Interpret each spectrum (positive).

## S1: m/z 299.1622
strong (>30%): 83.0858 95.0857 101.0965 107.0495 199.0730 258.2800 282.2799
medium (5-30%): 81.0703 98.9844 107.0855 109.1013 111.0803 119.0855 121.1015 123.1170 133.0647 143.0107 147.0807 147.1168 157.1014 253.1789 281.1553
The ion is C12H28O6P+. Class: Organic phosphoric acids and derivatives. Possibly formed in the source. RT = 10.4 min

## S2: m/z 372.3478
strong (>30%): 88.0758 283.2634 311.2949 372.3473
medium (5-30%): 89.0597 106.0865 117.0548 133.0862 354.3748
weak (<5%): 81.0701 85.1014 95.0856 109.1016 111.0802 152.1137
Fragments: 311.2949 C20H39O2+, 283.2634 C18H35O2+, 88.0758 C4H10NO+. Likely formula C22H45NO3 ([M+H]+, ion C22H46NO3+). RT = 10.6 min.
Ranked candidates for C22H45NO3 [M+H]+: N,N-bis(2-hydroxyethyl)octadecanamide, CCCCCCCCCCCCCCCCCC(=O)N(CCO)CCO: 0.28; 2-(2-hydroxyethylamino)ethyl octadecanoate, CCCCCCCCCCCCCCCCCC(=O)OCCNCCO: 0.24; other: 0.48

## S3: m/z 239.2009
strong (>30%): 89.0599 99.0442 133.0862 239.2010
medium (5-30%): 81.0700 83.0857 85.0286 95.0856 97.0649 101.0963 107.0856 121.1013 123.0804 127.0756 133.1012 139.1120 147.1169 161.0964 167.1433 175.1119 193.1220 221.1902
The ion is C15H27O2+. RT = 10.6 min

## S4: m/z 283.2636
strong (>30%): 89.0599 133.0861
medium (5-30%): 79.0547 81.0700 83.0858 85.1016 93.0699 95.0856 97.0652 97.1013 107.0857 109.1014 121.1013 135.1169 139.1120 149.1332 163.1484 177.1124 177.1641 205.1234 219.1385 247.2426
Peaks explained: 121.1013 C9H13+, 95.0856 C7H11+. The ion is C18H35O2+. Possibly formed in the source. May be an in-source fragment of S2. RT = 10.7 min

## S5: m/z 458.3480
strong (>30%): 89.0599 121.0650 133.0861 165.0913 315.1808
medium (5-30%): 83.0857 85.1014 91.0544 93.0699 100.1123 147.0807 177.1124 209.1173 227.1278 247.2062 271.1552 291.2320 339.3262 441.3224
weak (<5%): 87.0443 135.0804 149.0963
The ion is C25H48NO6+. RT = 10.7 min

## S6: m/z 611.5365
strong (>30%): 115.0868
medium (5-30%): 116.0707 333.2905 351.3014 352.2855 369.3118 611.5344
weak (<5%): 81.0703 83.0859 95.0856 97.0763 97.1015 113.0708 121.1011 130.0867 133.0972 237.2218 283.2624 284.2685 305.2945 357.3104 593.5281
Likely formula C36H70N2O5 ([M+H]+, ion C36H71N2O5+). RT = 10.7 min.
Ranked candidates for C36H70N2O5 [M+H]+: CCCCCCCCCCCCCC(CC(=O)NC(CCCN)C(=O)O)OC(=O)CCCCCCCCCCCC(C)C (in silico): 0.08; CCCCCCCCCCCCCCC(=O)OC(CCCCCCCCCCCCC)CC(=O)NC(CCCN)C(=O)O (in silico): 0.03; CC(C)CCCCCCCCCCCC(=O)OC(CCCCCCCCCCC(C)C)CC(=O)NC(CCCN)C(=O)O (in silico): 0.03; other: 0.86

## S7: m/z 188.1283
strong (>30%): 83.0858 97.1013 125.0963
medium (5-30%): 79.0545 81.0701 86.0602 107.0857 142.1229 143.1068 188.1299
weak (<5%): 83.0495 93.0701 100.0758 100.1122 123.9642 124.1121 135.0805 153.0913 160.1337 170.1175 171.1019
Fragments: 125.0963 C8H13O+, 97.1013 C7H13+. Likely formula C9H17NO3 ([M+H]+, ion C9H18NO3+). RT = 10.8 min

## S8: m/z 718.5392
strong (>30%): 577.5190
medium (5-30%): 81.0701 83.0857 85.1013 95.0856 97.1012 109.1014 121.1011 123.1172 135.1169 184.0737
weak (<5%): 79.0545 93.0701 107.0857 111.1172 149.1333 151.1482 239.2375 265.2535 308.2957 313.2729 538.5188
Fragment formulas: 577.5190 C37H69O4+, 95.0856 C7H11+, 81.0701 C6H9+. The ion is C39H77NO8P+. RT = 10.8 min

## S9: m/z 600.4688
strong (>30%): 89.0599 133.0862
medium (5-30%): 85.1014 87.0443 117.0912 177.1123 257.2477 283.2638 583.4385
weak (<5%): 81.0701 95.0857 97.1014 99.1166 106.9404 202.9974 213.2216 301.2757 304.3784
Level 3: C30H62O10 | [M+NH4]+ | Polidocanol or isomer | CCCCCCCCCCCCOCCOCCOCCOCCOCCOCCOCCOCCOCCO Chain, branch and double-bond positions are not determined. RT = 10.9 min

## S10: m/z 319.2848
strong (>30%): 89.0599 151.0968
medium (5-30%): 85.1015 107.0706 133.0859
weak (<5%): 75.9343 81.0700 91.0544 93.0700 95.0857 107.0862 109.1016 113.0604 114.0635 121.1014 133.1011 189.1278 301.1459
The ion is C18H39O4+. Class: Organooxygen compounds. RT = 10.9 min

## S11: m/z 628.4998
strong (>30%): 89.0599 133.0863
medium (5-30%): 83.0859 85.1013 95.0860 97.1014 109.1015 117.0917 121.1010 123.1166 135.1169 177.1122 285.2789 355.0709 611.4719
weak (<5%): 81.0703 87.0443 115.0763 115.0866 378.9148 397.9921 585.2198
Likely formula C32H66O10 ([M+NH4]+, ion C32H70NO10+). RT = 11.3 min.
Ranked candidates for C32H66O10 [M+NH4]+: CCCCCCCCCCCCCCOCCOCCOCCOCCOCCOCCOCCOCCOCCO: 0.52; other: 0.48

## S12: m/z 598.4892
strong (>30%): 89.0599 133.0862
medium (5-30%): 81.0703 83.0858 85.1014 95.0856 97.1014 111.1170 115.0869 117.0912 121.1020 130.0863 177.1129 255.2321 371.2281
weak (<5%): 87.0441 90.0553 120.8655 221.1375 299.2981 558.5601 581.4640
The ion is C31H68NO9+. RT = 11.6 min

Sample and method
Mass spectrometer: Q Exactive
Study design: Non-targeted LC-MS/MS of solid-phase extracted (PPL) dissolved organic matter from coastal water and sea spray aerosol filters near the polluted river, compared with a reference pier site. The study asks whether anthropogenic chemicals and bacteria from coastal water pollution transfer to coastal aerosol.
Run type: blank
Study: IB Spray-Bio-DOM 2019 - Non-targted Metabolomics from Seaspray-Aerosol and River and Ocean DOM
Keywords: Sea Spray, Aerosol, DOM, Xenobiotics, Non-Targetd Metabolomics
